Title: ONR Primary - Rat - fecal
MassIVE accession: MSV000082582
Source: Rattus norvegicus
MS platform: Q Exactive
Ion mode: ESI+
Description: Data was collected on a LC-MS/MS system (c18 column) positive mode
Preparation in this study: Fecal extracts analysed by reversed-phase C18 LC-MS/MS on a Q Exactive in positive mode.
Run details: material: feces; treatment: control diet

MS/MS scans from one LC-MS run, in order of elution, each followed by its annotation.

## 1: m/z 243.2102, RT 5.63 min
81.070 3 C6H9+
91.054 5 C7H7+
95.085 6 C7H11+
105.070 6 C8H9+
107.086 4 C8H11+
117.070 5 C9H9+
119.085 4 C9H11+
131.086 22 C10H11+
133.101 4 C10H13+
145.101 16 C11H13+ loss of C7H14
147.116 3
159.117 16 C12H15+ loss of C6H12
161.133 11 C12H17+ loss of C6H10
173.133 31 C13H17+ loss of C5H10
187.148 6 C14H19+ loss of C4H8
201.164 4 C15H21+ loss of C3H6
238.965 3
243.211 100 C18H27+ (precursor)
Interpretation: The ion is C18H27+.
Structure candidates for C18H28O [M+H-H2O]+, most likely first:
CCC=CCC=CCC=CC=CC(O)CC=CCC (in silico) (4%)
CCC=CCC=CC=CC(O)CC=CCC=CCC (in silico) (3%)
CCC=CCC=CCC=CCC=CC=CC(O)CC (in silico) (3%)
something else (90%)

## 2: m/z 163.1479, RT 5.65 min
67.055 54 C5H7+ loss of C7H12
69.070 6 C5H9+ loss of C7H10
79.054 22 C6H7+ loss of C6H12
81.070 93 C6H9+ loss of C6H10
82.958 2
83.086 5 C6H11+ loss of C6H8
91.054 3
91.912 4
93.070 38 C7H9+ loss of C5H10
95.086 48 C7H11+ loss of C5H8
96.089 3
97.101 3
100.025 21
105.034 3
105.070 3
106.073 3
107.086 50 C8H11+ loss of C4H8
113.963 4
118.035 4
119.086 4 C9H11+ loss of C3H8
121.101 54 C9H13+ loss of C3H6
121.958 4
135.117 5 C10H15+ loss of C2H4
139.983 12
140.030 3
147.003 3
160.065 3
163.148 100 C12H19+ (precursor)
Interpretation: The ion is C12H19+.

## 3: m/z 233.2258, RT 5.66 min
51.003 3
57.070 3 C4H9+
67.055 26 C5H7+
69.070 6 C5H9+
79.054 6 C6H7+
81.070 46 C6H9+
83.086 5 C6H11+
93.070 18 C7H9+
95.086 43 C7H11+
107.086 8 C8H11+
109.101 14 C8H13+
121.101 39 C9H13+
123.117 5 C9H15+
135.117 36 C10H15+ loss of C7H14
137.133 17 C10H17+ loss of C7H12
149.133 28 C11H17+ loss of C6H12
151.149 6 C11H19+ loss of C6H10
163.148 22 C12H19+ loss of C5H10
173.133 6
173.198 4
177.164 12 C13H21+ loss of C4H8
233.227 100 C17H29+ (precursor)
Interpretation: The ion is C17H29+.

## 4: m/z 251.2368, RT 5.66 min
50.901 5
55.055 13 C4H7+
67.055 29 C5H7+
69.070 12 C5H9+
71.086 100 C5H11+
79.055 8 C6H7+
79.072 7
81.070 60 C6H9+
83.086 15 C6H11+
91.911 10
93.070 10 C7H9+
95.086 94 C7H11+
99.080 76 C6H11O+
107.086 10 C8H11+
109.101 10 C8H13+
121.101 25 C9H13+
127.112 8 C8H15O+
135.117 28 C10H15+
137.132 12 C10H17+
149.132 13 C11H17+
163.149 13 C12H19+ loss of C5H12O
233.227 10 C17H29+ loss of H2O
251.236 29 C17H31O+ (precursor)
Interpretation: The ion is C17H31O+.

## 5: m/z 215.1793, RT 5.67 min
57.070 4 C4H9+
74.097 5
95.050 5
107.085 6 C8H11+
119.086 6 C9H11+ loss of C7H12
121.101 7 C9H13+ loss of C7H10
133.102 10 C10H13+ loss of C6H10
145.101 8 C11H13+ loss of C5H10
159.117 21 C12H15+ loss of C4H8
173.132 6 C13H17+ loss of C3H6
215.180 100 C16H23+ (precursor)
Interpretation: The ion is C16H23+.

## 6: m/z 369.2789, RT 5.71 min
55.055 3 C4H7+
75.937 3
81.070 12 C6H9+
91.054 4 C7H7+
93.070 4 C7H9+
95.086 16 C7H11+
97.101 5 C7H13+
100.076 4
101.060 3 C5H9O2+
105.070 5 C8H9+
107.086 6 C8H11+
109.102 7 C8H13+
119.086 6 C9H11+
133.102 3 C10H13+
145.101 16 C11H13+
147.117 13 C11H15+
157.102 4 C12H13+
159.117 7 C12H15+
161.133 12 C12H17+
171.116 5 C13H15+
173.133 28 C13H17+
175.148 5 C13H19+
185.133 6 C14H17+
187.149 6 C14H19+
199.148 18 C15H19+
203.142 3
213.164 7 C16H21+
227.145 4
227.181 7 C17H23+
229.194 7 C17H25+
239.179 4 C18H23+
245.155 5 C16H21O2+
273.185 12 C18H25O2+ loss of C7H12
287.200 36 C19H27O2+ loss of C6H10
299.200 34 C20H27O2+ loss of C5H10
369.280 100 C25H37O2+ (precursor)
Interpretation: Ion formula probably C25H37O2+.

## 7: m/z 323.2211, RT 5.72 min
58.047 4
69.071 4 C5H9+
74.895 4
81.070 4 C6H9+
95.086 6 C7H11+
123.044 100 C7H7O2+
186.069 4
305.211 44 C19H29O3+ loss of H2O
Interpretation: Likely formula C19H30O4 ([M+H]+, ion C19H31O4+).
Structure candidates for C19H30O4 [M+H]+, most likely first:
O=C(O)CCCCCCCCCCCCc1cc(O)cc(O)c1 (in silico) (17%)
something else (83%)

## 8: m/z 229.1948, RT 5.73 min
55.055 1 C4H7+
67.055 2 C5H7+
69.070 1 C5H9+
79.054 1 C6H7+
81.070 8 C6H9+
84.064 1
91.054 1 C7H7+
93.070 5 C7H9+
95.086 9 C7H11+
97.101 1 C7H13+
105.070 5 C8H9+
107.086 6 C8H11+
109.101 3 C8H13+
117.070 1 C9H9+
119.086 9 C9H11+
121.101 7 C9H13+
131.085 3 C10H11+ loss of C7H14
133.101 11 C10H13+ loss of C7H12
135.117 10 C10H15+ loss of C7H10
145.101 5 C11H13+ loss of C6H12
147.117 9 C11H15+ loss of C6H10
149.132 3 C11H17+ loss of C6H8
159.117 8 C12H15+ loss of C5H10
160.890 1
161.133 1 C12H17+ loss of C5H8
169.101 1
171.117 1 C13H15+ loss of C4H10
173.133 13 C13H17+ loss of C4H8
174.137 1
185.133 1 C14H17+ loss of C3H8
187.148 6 C14H19+ loss of C3H6
201.164 5 C15H21+ loss of C2H4
211.148 2
229.195 100 C17H25+ (precursor)
Interpretation: The ion is C17H25+.

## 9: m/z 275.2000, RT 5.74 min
55.055 3 C4H7+
67.055 3 C5H7+
81.070 20 C6H9+
91.054 6 C7H7+
93.070 18 C7H9+
95.086 29 C7H11+
99.044 3 C5H7O2+
101.060 5 C5H9O2+
105.070 19 C8H9+
107.086 19 C8H11+
109.101 16 C8H13+
119.086 19 C9H11+
121.101 20 C9H13+
133.101 27 C10H13+
135.080 3 C9H11O+
135.117 22 C10H15+
145.101 11 C11H13+
147.117 30 C11H15+
149.096 3 C10H13O+
153.091 6 C9H13O2+
159.117 13 C12H15+
161.133 24 C12H17+
165.091 3 C10H13O2+
167.107 9 C10H15O2+
175.112 3 C12H15O+
175.148 11 C13H19+
179.106 8 C11H15O2+ loss of C7H12
181.123 3 C11H17O2+ loss of C7H10
183.117 6
193.122 8 C12H17O2+ loss of C6H10
215.144 5 C15H19O+ loss of C3H8O
215.180 14 C16H23+ loss of C2H4O2
229.196 3 C17H25+ loss of CH2O2
239.181 11 C18H23+ loss of 2 H2O
257.190 15 C18H25O+ loss of H2O
275.200 100 C18H27O2+ (precursor)
Interpretation: The ion is C18H27O2+.

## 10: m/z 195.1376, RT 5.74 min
55.055 5 C4H7+
58.066 5
67.055 2
69.070 3
71.952 4
72.937 3
79.054 6 C6H7+
81.070 58 C6H9+
83.049 3
93.070 26 C7H9+
95.086 16 C7H11+
101.060 4 C5H9O2+ loss of C7H10
107.086 20 C8H11+ loss of C4H8O2
113.964 16
117.070 2
119.085 2
121.065 5 C8H9O+ loss of C4H10O
121.101 8 C9H13+ loss of C3H6O2
131.974 8
133.101 10 C10H13+ loss of C2H6O2
135.044 13
135.081 3
135.117 100 C10H15+ loss of C2H4O2
136.048 3
136.120 6
148.977 3
149.133 13 C11H17+ loss of CH2O2
159.117 14 C12H15+ loss of 2 H2O
177.128 33 C12H17O+ loss of H2O
178.131 2
195.138 17 C12H19O2+ (precursor)
Interpretation: Likely formula C12H18O2 ([M+H]+, ion C12H19O2+).

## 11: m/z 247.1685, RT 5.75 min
55.055 7 C4H7+
81.070 16 C6H9+
85.065 5 C5H9O+
91.054 4 C7H7+
93.070 8 C7H9+
95.086 11 C7H11+
98.984 6
99.044 4 C5H7O2+
101.060 12 C5H9O2+
105.070 18 C8H9+
107.086 11 C8H11+
117.070 2 C9H9+
119.086 33 C9H11+
121.101 4 C9H13+
124.087 10
131.086 8 C10H11+
133.101 29 C10H13+
135.081 4 C9H11O+
145.101 12 C11H13+
147.117 13 C11H15+
153.091 4 C9H13O2+ loss of C7H10
159.117 11 C12H15+ loss of C4H8O2
169.101 9 C13H13+ loss of C3H10O2
171.117 2 C13H15+ loss of C3H8O2
173.096 5 C12H13O+ loss of C4H10O
173.132 3 C13H17+ loss of C3H6O2
183.117 4 C14H15+ loss of C2H8O2
185.133 11 C14H17+ loss of C2H6O2
187.112 9 C13H15O+ loss of C3H8O
187.148 47 C14H19+ loss of C2H4O2
188.151 2
191.107 2 C12H15O2+ loss of C4H8
201.164 6 C15H21+ loss of CH2O2
211.148 32 C16H19+ loss of 2 H2O
229.159 22 C16H21O+ loss of H2O
247.169 100 C16H23O2+ (precursor)
Interpretation: The ion is C16H23O2+.

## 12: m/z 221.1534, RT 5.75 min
69.070 5 C5H9+
79.054 4 C6H7+
81.070 16 C6H9+
85.065 5
93.070 19 C7H9+
95.086 10 C7H11+
105.070 19 C8H9+
107.086 39 C8H11+
109.065 4 C7H9O+
119.086 20 C9H11+
121.101 8 C9H13+
127.076 5 C7H11O2+ loss of C7H10
133.101 11 C10H13+ loss of C4H8O2
143.086 4 C11H11+ loss of C3H10O2
147.081 8 C10H11O+ loss of C4H10O
147.117 6 C11H15+ loss of C3H6O2
157.101 2 C12H13+ loss of C2H8O2
159.117 19 C12H15+ loss of C2H6O2
161.097 7 C11H13O+ loss of C3H8O
161.133 100 C12H17+ loss of C2H4O2
162.136 5
165.091 10 C10H13O2+ loss of C4H8
175.111 4 C12H15O+ loss of C2H6O
175.148 15 C13H19+ loss of CH2O2
185.133 18 C14H17+ loss of 2 H2O
203.143 36 C14H19O+ loss of H2O
204.146 2
221.154 70 C14H21O2+ (precursor)
Interpretation: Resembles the [M+H-H2O]+ spectrum of Walleminone (C=C1CC(O)C(O)C(C)C(=O)CC2C1CC2(C)C, m/z 235.1693); the precursor differs by -CH2. Ion formula C14H21O2+. The formula is firmer than the structure.

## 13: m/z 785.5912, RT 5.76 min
81.070 4 C6H9+
95.086 4 C7H11+
107.085 2
109.101 3
121.101 3
133.101 3
135.117 6 C10H15+
147.117 4
149.133 5 C11H17+
161.133 5 C12H17+
163.148 3
167.107 2
175.148 5 C13H19+
181.122 3
189.164 4
195.138 4 C12H19O2+
201.164 3
203.180 3
207.138 3
215.180 7 C16H23+
221.154 6 C14H21O2+
229.195 4 C17H25+
243.211 5 C18H27+
247.169 5 C16H23O2+
261.185 3
275.201 3
321.258 5 C24H33+
339.268 13 C24H35O+
357.279 100 C24H37O2+
358.283 12
Interpretation: The ion is C48H81O8+. Likely class: Steroids and steroid derivatives.
Structure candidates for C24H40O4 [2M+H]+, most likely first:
Deoxycholic acid, CC(CCC(=O)O)C1CCC2C3CCC4CC(O)CCC4(C)C3CC(O)C12C (30%)
ChenoDeoxyCholic acid, CC(CCC(=O)O)C1CCC2C3C(O)CC4CC(O)CCC4(C)C3CCC12C (13%)
Hyodeoxycholic acid, CC(CCC(=O)O)C1CCC2C3CC(O)C4CC(O)CCC4(C)C3CCC12C (5%)
CC(CCC(=O)O)C1CCC2C3CCC4CC(O)CCC4(C)C3C(O)CC12C (4%)
1beta,3alpha-Dihydroxy-5beta-cholan-24-oic Acid, CC(CCC(=O)O)C1CCC2C3CCC4CC(O)CC(O)C4(C)C3CCC12C (3%)
something else (45%)

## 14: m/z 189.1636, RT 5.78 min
67.055 2 C5H7+
79.055 2 C6H7+
81.070 26 C6H9+
91.054 3 C7H7+ loss of C7H14
93.070 14 C7H9+ loss of C7H12
95.086 28 C7H11+ loss of C7H10
105.070 10 C8H9+ loss of C6H12
107.086 18 C8H11+ loss of C6H10
109.101 12 C8H13+ loss of C6H8
119.086 14 C9H11+ loss of C5H10
121.102 4 C9H13+ loss of C5H8
133.101 28 C10H13+ loss of C4H8
143.086 2
146.926 3
147.117 15 C11H15+ loss of C3H6
149.023 8
161.133 8 C12H17+ loss of C2H4
174.104 5
189.164 100 C14H21+ (precursor)
Interpretation: The ion is C14H21+.

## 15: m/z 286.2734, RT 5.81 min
56.050 7 C3H6N+
57.070 6 C4H9+
60.045 10 C2H6NO+
67.055 7 C5H7+
69.070 4 C5H9+
71.086 7 C5H11+
71.997 4
79.946 4
81.070 9 C6H9+
83.086 6 C6H11+
109.101 5 C8H13+
123.117 4 C9H15+
233.782 5
240.269 17 C16H34N+ loss of CH2O2
256.263 38 C16H34NO+ loss of CH2O
268.263 35 C17H34NO+ loss of H2O
286.274 100 C17H36NO2+ (precursor)
Interpretation: The ion is C17H36NO2+.

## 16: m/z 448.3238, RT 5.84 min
59.050 5
75.027 100 C3H7S+
81.070 5 C6H9+
85.065 4 C5H9O+
92.053 25 C3H10NS+
95.086 5 C7H11+
105.070 4
107.086 5 C8H11+
119.086 4 C9H11+
121.101 4 C9H13+
133.101 5 C10H13+
135.117 5 C10H15+
145.101 2 C11H13+
147.117 6 C11H15+
149.133 6 C11H17+
159.117 4 C12H15+
161.132 8 C12H17+
163.149 2
174.095 9 C8H16NOS+
175.149 9 C13H19+
177.127 3 C12H17O+
189.164 2 C14H21+
201.164 7 C15H21+
215.180 7 C16H23+
254.158 2 C14H24NOS+
321.259 8 C24H33+
339.269 12 C24H35O+
382.310 2 C26H40NO+ loss of CH6OS
430.314 40 C27H44NOS+ loss of H2O
431.318 5
448.324 9 C27H46NO2S+ (precursor)
Interpretation: Level 3: related to the [M+H-H2O]+ ion of Met-CDCA, CSCCC(NC(=O)CCC(C)C1CCC2C3C(O)CC4CC(O)CCC4(C)C3CCC12C)C(=O)O, with -C2H2O2 (-58.0055 Da). That gives C27H46NO2S+. Treat the relationship as a lead only.

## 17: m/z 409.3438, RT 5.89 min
81.070 4 C6H9+
84.081 100 C5H10N+
95.086 4 C7H11+
107.086 3
109.101 3
121.101 3
130.086 10 C6H12NO2+
145.101 3
147.114 5
159.117 5 C12H15+
208.876 2
237.206 2
297.968 2
346.309 3
355.261 3
356.266 4
409.347 20 C24H45N2O3+ (precursor)
Interpretation: Likely formula C24H44N2O3 ([M+H]+, ion C24H45N2O3+). Likely class: Carboxylic acids and derivatives.

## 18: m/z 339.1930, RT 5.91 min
91.912 4
146.038 2
159.117 3
253.195 4
299.200 2
321.183 100 C20H26NaO2+ loss of H2O
321.258 5
322.186 11
339.194 15 C20H28NaO3+ (precursor)
Interpretation: Likely formula C20H28O3 ([M+Na]+, ion C20H28NaO3+).
Structure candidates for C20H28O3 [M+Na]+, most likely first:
CC(C)(O)c1ccc2c(c1)CCC1C(C)(C(=O)O)CCCC21C (46%)
CC(C)c1ccc2c(c1)C(O)CC1C(C)(C(=O)O)CCCC21C (10%)
something else (44%)
